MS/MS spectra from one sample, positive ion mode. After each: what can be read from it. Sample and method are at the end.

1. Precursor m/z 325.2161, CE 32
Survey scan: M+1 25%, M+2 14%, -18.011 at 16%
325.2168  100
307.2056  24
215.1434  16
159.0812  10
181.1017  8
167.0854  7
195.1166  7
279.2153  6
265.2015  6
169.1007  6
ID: The ion is C22H29O2+. Elutes at 12.9 min.
Assigned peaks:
m/z 325.2168 C22H29O2+ (precursor)
m/z 307.2056 C22H27O+
m/z 215.1434 C15H19O+
m/z 195.1166 C15H15+
m/z 181.1017 C14H13+
m/z 169.1007 C13H13+
m/z 167.0854 C13H11+
m/z 159.0812 C11H11O+

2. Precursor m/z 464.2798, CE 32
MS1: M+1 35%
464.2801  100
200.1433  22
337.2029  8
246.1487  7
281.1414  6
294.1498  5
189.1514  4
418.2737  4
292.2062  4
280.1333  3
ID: C29H38NO4+; most likely C29H37NO4 as [M+H]+. No structure assigned. Elutes at 13.1 min.
Assigned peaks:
m/z 464.2801 C29H38NO4+ (precursor)
m/z 418.2737 C28H36NO2+
m/z 337.2029 C22H27NO2+•
m/z 294.1498 C19H20NO2+
m/z 292.2062 C21H26N+
m/z 281.1414 C18H19NO2+•
m/z 280.1333 C18H18NO2+
m/z 246.1487 C15H20NO2+
m/z 200.1433 C14H18N+
m/z 189.1514 C13H19N+•

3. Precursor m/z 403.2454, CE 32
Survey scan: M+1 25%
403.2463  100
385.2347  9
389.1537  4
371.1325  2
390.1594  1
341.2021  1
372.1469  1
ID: C22H36NaO5+; most likely C22H36O5 as [M+Na]+. No structure assigned. Class: Fatty Acyls. Elutes at 13.1 min.
Assigned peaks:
m/z 403.2463 C22H36NaO5+ (precursor)
m/z 385.2347 C22H34NaO4+
Chance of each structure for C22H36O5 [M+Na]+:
Limaprost, CCCCC(C)CC(O)C=CC1C(O)CC(=O)C1CCCCC=CC(=O)O: 0.30
16,16-dimethyl Prostaglandin E2, CCCCC(C)(C)C(O)C=CC1C(O)CC(=O)C1CC=CCCCC(=O)O: 0.15
1a,1b-dihomo-PGE2 (LMFA03010155), CCCCCC(O)C=CC1C(O)CC(=O)C1CC=CCCCCCC(=O)O: 0.10
CCCCCC(O)C=CC1C(O)CC(O)C1CC=CCC1CC1(C)C(=O)O: 0.03
something else: 0.42

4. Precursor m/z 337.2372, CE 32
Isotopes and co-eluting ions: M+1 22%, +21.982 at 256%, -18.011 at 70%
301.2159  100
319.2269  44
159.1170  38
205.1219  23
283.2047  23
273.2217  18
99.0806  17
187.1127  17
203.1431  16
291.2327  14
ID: C20H32O4, [M+H]+: PGB1 or an isomer (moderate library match). CCCCCC(O)C=CC1=C(CCCCCCC(=O)O)C(=O)CC1. Elutes at 13.2 min.
Assigned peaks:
m/z 319.2269 C20H31O3+
m/z 301.2159 C20H29O2+
m/z 291.2327 C19H31O2+
m/z 273.2217 C19H29O+
m/z 205.1219 C13H17O2+
m/z 203.1431 C14H19O+
m/z 159.1170 C12H15+
m/z 99.0806 C6H11O+

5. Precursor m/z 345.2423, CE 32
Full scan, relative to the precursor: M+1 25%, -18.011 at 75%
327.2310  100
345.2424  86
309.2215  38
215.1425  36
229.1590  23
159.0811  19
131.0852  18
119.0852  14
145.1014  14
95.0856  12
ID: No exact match. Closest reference: Prostaglandin E2, CCCCCC(O)C=CC1C(O)CC(=O)C1CC=CCCCC(=O)O ([M+H-2H2O]+ 317.2111), shifted by +28.0313 (+C2H4). That gives C22H33O3+. Treat the relationship as a lead only. Elutes at 13.2 min.
Assigned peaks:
m/z 345.2424 C22H33O3+ (precursor)
m/z 327.2310 C22H31O2+
m/z 309.2215 C22H29O+
m/z 229.1590 C16H21O+
m/z 215.1425 C15H19O+
m/z 159.0811 C11H11O+
m/z 145.1014 C11H13+
m/z 131.0852 C10H11+
m/z 119.0852 C9H11+
m/z 95.0856 C7H11+

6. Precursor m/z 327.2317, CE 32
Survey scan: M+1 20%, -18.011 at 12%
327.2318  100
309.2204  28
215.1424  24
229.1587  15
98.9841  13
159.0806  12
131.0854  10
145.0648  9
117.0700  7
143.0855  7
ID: The ion is C22H31O2+. Co-elutes with scan 5, which gives this ion as a fragment: possibly formed in the source. Elutes at 13.2 min.
Assigned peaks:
m/z 327.2318 C22H31O2+ (precursor)
m/z 309.2204 C22H29O+
m/z 229.1587 C16H21O+
m/z 215.1424 C15H19O+
m/z 159.0806 C11H11O+
m/z 145.0648 C10H9O+
m/z 143.0855 C11H11+
m/z 131.0854 C10H11+
m/z 117.0700 C9H9+

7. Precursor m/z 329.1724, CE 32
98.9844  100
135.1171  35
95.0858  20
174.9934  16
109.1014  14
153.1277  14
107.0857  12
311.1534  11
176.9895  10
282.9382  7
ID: The ion is C18H26NaO4+. This ion alone may not settle the call. Elutes at 13.4 min.
Assigned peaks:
m/z 153.1277 C10H17O+
m/z 135.1171 C10H15+
m/z 109.1014 C8H13+
m/z 107.0857 C8H11+
m/z 95.0858 C7H11+

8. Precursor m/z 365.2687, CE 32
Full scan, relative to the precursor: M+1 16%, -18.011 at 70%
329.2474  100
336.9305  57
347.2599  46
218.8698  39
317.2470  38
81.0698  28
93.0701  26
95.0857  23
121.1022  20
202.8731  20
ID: The ion is C22H37O4+. Elutes at 13.4 min.
Assigned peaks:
m/z 329.2474 C22H33O2+
m/z 317.2470 C21H33O2+
m/z 121.1022 C9H13+
m/z 95.0857 C7H11+
m/z 93.0701 C7H9+
m/z 81.0698 C6H9+

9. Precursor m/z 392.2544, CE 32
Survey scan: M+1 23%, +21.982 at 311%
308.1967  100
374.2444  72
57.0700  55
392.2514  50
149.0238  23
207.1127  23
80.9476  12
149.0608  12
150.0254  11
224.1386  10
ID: C21H34N3O4+; most likely C21H33N3O4 as [M+H]+. No structure assigned. Elutes at 13.5 min.
Assigned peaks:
m/z 392.2514 C21H34N3O4+ (precursor)
m/z 374.2444 C21H32N3O3+
m/z 308.1967 C16H26N3O3+
m/z 224.1386 C11H18N3O2+
m/z 207.1127 C11H15N2O2+
m/z 149.0608 C9H9O2+
m/z 149.0238 C8H5O3+
m/z 57.0700 C4H9+
Chance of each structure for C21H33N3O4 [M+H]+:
CC(C)(C)C(=O)Nc1cc(NC(=O)C(C)(C)C)c(O)c(NC(=O)C(C)(C)C)c1 (in silico): 0.19
something else: 0.81

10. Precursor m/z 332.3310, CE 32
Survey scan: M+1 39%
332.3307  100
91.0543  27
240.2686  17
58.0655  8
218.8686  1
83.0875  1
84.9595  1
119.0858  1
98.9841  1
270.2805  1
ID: [M]+ of C23H42N: Benzyl-dimethyl-tetradecylammonium, CCCCCCCCCCCCCC[N+](C)(C)Cc1ccccc1, or an isomer much like it. Class: Benzene and substituted derivatives. Elutes at 13.7 min.
Assigned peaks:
m/z 332.3307 C23H42N+ (precursor)
m/z 240.2686 C16H34N+
m/z 91.0543 C7H7+
m/z 58.0655 C3H8N+
Chance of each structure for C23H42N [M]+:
Benzyl-dimethyl-tetradecylammonium, CCCCCCCCCCCCCC[N+](C)(C)Cc1ccccc1: 0.95
something else: 0.05

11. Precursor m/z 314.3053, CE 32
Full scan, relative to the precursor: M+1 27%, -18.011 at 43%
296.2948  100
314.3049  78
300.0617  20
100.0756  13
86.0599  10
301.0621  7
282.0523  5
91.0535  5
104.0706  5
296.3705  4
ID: The ion is C19H40NO2+. Elutes at 13.7 min.
Assigned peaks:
m/z 314.3049 C19H40NO2+ (precursor)
m/z 296.2948 C19H38NO+
m/z 104.0706 C4H10NO2+
m/z 100.0756 C5H10NO+
m/z 91.0535 C7H7+
m/z 86.0599 C4H8NO+

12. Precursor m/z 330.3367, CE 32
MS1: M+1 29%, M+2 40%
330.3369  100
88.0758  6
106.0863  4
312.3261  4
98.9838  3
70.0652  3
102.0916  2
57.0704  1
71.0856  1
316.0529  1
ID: Level 3: related to the [M+H]+ ion of Lauryldiethanolamine, CCCCCCCCCCCCN(CCO)CCO, with +C4H8 (+56.0626 Da). That gives C20H43NO2 ([M+H]+). The link is tentative. Elutes at 14.0 min.
Assigned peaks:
m/z 330.3369 C20H44NO2+ (precursor)
m/z 312.3261 C20H42NO+
m/z 106.0863 C4H12NO2+
m/z 102.0916 C5H12NO+
m/z 88.0758 C4H10NO+
m/z 71.0856 C5H11+
m/z 70.0652 C4H8N+
m/z 57.0704 C4H9+

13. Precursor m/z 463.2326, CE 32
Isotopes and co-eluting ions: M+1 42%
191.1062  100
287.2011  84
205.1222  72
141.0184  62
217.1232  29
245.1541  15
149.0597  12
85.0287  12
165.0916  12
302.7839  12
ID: The ion is C25H35O8+. Elutes at 14.0 min.
Assigned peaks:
m/z 287.2011 C19H27O2+
m/z 245.1541 C16H21O2+
m/z 217.1232 C14H17O2+
m/z 205.1222 C13H17O2+
m/z 191.1062 C12H15O2+
m/z 165.0916 C10H13O2+
m/z 149.0597 C9H9O2+
m/z 141.0184 C6H5O4+
m/z 85.0287 C4H5O2+

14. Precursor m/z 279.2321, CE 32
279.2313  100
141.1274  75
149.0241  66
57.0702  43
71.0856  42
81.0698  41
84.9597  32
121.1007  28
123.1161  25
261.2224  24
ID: The ion is C18H31O2+. Elutes at 14.3 min.
Assigned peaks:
m/z 279.2313 C18H31O2+ (precursor)
m/z 261.2224 C18H29O+
m/z 141.1274 C9H17O+
m/z 123.1161 C9H15+
m/z 121.1007 C9H13+
m/z 81.0698 C6H9+
m/z 71.0856 C5H11+
m/z 57.0702 C4H9+

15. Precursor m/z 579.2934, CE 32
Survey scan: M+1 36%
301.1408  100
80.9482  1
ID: The ion is C32H44NaO8+. Elutes at 14.4 min.
Assigned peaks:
m/z 301.1408 C16H22NaO4+

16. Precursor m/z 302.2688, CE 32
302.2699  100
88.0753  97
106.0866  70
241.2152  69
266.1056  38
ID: The ion is C17H36NO3+. Elutes at 14.4 min.
Assigned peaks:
m/z 302.2699 C17H36NO3+ (precursor)
m/z 106.0866 C4H12NO2+
m/z 88.0753 C4H10NO+
Chance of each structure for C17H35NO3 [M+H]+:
N,N-bis(2-hydroxyethyl)tridecanamide, CCCCCCCCCCCCC(=O)N(CCO)CCO: 0.14
something else: 0.86

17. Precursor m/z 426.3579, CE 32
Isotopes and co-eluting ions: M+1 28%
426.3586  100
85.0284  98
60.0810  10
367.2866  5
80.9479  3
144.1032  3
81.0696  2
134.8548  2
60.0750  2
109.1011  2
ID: acylcarnitine; CAR 18:1; C25H47NO4; [M+H]+. Elutes at 14.5 min.
Assigned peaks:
m/z 426.3586 C25H48NO4+ (precursor)
m/z 85.0284 C4H5O2+
m/z 60.0810 C3H10N+

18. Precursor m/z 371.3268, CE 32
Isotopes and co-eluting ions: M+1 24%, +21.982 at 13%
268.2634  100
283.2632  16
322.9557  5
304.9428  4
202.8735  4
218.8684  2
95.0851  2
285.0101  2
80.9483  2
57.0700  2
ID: The ion is C21H43N2O3+. Elutes at 14.6 min.
Assigned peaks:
m/z 283.2632 C18H35O2+
m/z 268.2634 C17H34NO+

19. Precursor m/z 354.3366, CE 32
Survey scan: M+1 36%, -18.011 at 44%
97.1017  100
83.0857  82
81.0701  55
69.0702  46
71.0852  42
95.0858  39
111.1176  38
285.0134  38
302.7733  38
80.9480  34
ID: The ion is C22H44NO2+. Elutes at 15.0 min.
Assigned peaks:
m/z 111.1176 C8H15+
m/z 97.1017 C7H13+
m/z 95.0858 C7H11+
m/z 83.0857 C6H11+
m/z 81.0701 C6H9+
m/z 71.0852 C5H11+
m/z 69.0702 C5H9+

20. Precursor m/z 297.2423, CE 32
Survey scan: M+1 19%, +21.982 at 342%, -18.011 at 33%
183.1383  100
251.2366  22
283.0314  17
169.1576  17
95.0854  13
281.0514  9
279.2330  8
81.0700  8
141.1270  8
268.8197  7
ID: The ion is C18H33O3+. Elutes at 15.1 min.
Assigned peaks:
m/z 279.2330 C18H31O2+
m/z 251.2366 C17H31O+
m/z 183.1383 C11H19O2+
m/z 141.1270 C9H17O+
m/z 95.0854 C7H11+
m/z 81.0700 C6H9+

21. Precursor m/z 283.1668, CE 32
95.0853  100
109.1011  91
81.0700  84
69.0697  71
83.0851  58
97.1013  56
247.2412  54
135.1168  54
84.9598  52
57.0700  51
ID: The ion is C17H24NaO2+. This ion alone may not settle the call. Elutes at 15.1 min.
Assigned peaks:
m/z 135.1168 C10H15+
m/z 109.1011 C8H13+
m/z 97.1013 C7H13+
m/z 95.0853 C7H11+
m/z 83.0851 C6H11+
m/z 81.0700 C6H9+
m/z 69.0697 C5H9+
m/z 57.0700 C4H9+

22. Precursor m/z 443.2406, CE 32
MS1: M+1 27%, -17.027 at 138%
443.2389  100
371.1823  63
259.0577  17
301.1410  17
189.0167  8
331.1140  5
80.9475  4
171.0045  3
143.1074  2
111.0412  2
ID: C24H36NaO6+; most likely C24H36O6 as [M+Na]+. No structure assigned. Class: Benzene and substituted derivatives. Elutes at 15.2 min.
Assigned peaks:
m/z 443.2389 C24H36NaO6+ (precursor)
m/z 371.1823 C20H28NaO5+
m/z 301.1410 C16H22NaO4+
m/z 259.0577 C12H12NaO5+
m/z 189.0167 C8H6NaO4+

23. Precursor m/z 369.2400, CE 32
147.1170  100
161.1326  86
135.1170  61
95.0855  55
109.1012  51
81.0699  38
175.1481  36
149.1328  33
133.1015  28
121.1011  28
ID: C22H34NaO3+; most likely C22H34O3 as [M+Na]+. No structure assigned. Elutes at 15.3 min.
Assigned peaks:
m/z 175.1481 C13H19+
m/z 161.1326 C12H17+
m/z 149.1328 C11H17+
m/z 147.1170 C11H15+
m/z 135.1170 C10H15+
m/z 133.1015 C10H13+
m/z 121.1011 C9H13+
m/z 109.1012 C8H13+
m/z 95.0855 C7H11+
m/z 81.0699 C6H9+
Chance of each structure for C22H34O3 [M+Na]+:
3Beta-Hydroxy-23,24-Bisnorchol-5-Enic Acid, CC(C(=O)O)C1CCC2C3CC=C4CC(O)CCC4(C)C3CCC12C: 0.12
Androstanolone propionate, CCC(=O)OC1CCC2C3CCC4CC(=O)CCC4(C)C3CCC12C: 0.07
COC(=O)CC1CCC2C3CC=C4CC(O)CCC4(C)C3CCC12C: 0.05
something else: 0.76

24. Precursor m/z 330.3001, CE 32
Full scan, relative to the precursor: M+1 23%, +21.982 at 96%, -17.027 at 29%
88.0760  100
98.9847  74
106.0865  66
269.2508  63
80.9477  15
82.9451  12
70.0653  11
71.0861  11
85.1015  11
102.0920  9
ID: The ion is C19H40NO3+. Class: Fatty Acyls. Elutes at 15.3 min.
Assigned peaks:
m/z 106.0865 C4H12NO2+
m/z 102.0920 C5H12NO+
m/z 88.0760 C4H10NO+
m/z 85.1015 C6H13+
m/z 71.0861 C5H11+
m/z 70.0653 C4H8N+

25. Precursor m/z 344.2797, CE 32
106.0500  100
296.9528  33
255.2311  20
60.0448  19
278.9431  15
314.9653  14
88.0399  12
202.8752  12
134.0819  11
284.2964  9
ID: The ion is C19H38NO4+. Class: Carboxylic acids and derivatives. Elutes at 15.8 min.
Assigned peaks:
m/z 255.2311 C16H31O2+
m/z 134.0819 C5H12NO3+
m/z 106.0500 C3H8NO3+
m/z 88.0399 C3H6NO2+
m/z 60.0448 C2H6NO+

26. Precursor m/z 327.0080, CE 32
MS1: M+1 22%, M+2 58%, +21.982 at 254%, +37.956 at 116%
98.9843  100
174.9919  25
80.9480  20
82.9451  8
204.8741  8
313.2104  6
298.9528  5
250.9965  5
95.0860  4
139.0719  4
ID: The ion is C9H19Cl3O4P+. Class: Organic phosphoric acids and derivatives. Elutes at 15.8 min.
Assigned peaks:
m/z 95.0860 C7H11+
Chance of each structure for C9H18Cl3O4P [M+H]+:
Tris(1-chloro-2-propyl)phosphate, CC(CCl)OP(=O)(OC(C)CCl)OC(C)CCl: 0.28
bis(1-chloropropan-2-yl) 2-chloropropyl phosphate, CC(Cl)COP(=O)(OC(C)CCl)OC(C)CCl: 0.05
Tris(2-chloropropyl) phosphate, CC(Cl)COP(=O)(OCC(C)Cl)OCC(C)Cl: 0.04
something else: 0.63

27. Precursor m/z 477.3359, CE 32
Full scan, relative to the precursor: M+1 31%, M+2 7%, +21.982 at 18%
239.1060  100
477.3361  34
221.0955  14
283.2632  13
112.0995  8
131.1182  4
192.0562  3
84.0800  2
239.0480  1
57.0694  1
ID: C24H49N2O5S+; most likely C24H48N2O5S as [M+H]+. No structure assigned. Class: Diazinanes. Elutes at 15.9 min.
Assigned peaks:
m/z 477.3361 C24H49N2O5S+ (precursor)
m/z 283.2632 C18H35O2+
m/z 131.1182 C6H15N2O+
Chance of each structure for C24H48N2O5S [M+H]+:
CCCCCCCCCCCCCCCC(=O)OCCN1CCN(CCS(=O)(=O)O)CC1 (in silico): 0.23
something else: 0.77

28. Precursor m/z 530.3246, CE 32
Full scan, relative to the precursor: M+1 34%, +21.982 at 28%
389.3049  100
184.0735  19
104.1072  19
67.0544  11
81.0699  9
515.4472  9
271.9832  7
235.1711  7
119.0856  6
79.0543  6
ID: The ion is C27H49NO7P+. Elutes at 15.9 min.
Assigned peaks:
m/z 389.3049 C25H41O3+
m/z 184.0735 C5H15NO4P+
m/z 119.0856 C9H11+
m/z 104.1072 C5H14NO+
m/z 81.0699 C6H9+
m/z 79.0543 C6H7+
m/z 67.0544 C5H7+

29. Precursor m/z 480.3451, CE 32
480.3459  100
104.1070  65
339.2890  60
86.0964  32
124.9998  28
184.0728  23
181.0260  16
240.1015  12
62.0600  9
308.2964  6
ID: C24H50NO6P, [M+H]+: LPC O-16:1 or an isomer (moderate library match). Elutes at 16.0 min.
Assigned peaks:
m/z 480.3459 C24H51NO6P+ (precursor)
m/z 339.2890 C21H39O3+
m/z 184.0728 C5H15NO4P+
m/z 181.0260 C5H10O5P+
m/z 124.9998 C2H6O4P+
m/z 104.1070 C5H14NO+
m/z 86.0964 C5H12N+

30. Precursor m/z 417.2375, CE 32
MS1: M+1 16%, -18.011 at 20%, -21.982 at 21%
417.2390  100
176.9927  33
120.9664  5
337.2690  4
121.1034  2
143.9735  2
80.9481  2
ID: C19H39NaO6P+; most likely C19H39O6P as [M+Na]+. No structure assigned. Elutes at 16.0 min.
Assigned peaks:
m/z 417.2390 C19H39NaO6P+ (precursor)
m/z 176.9927 C3H7NaO5P+
Chance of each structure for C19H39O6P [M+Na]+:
(2-pentadecyl-1,3-dioxolan-4-yl)methyl dihydrogen phosphate, CCCCCCCCCCCCCCCC1OCC(COP(=O)(O)O)O1: 0.45
something else: 0.55

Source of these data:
Source: Homo sapiens
Acquired on: Thermo Q Exactive HF-X Orbitrap
Clinical group: normal semen quality
Birth outcome: Not-live birth
Material: seminal plasma
This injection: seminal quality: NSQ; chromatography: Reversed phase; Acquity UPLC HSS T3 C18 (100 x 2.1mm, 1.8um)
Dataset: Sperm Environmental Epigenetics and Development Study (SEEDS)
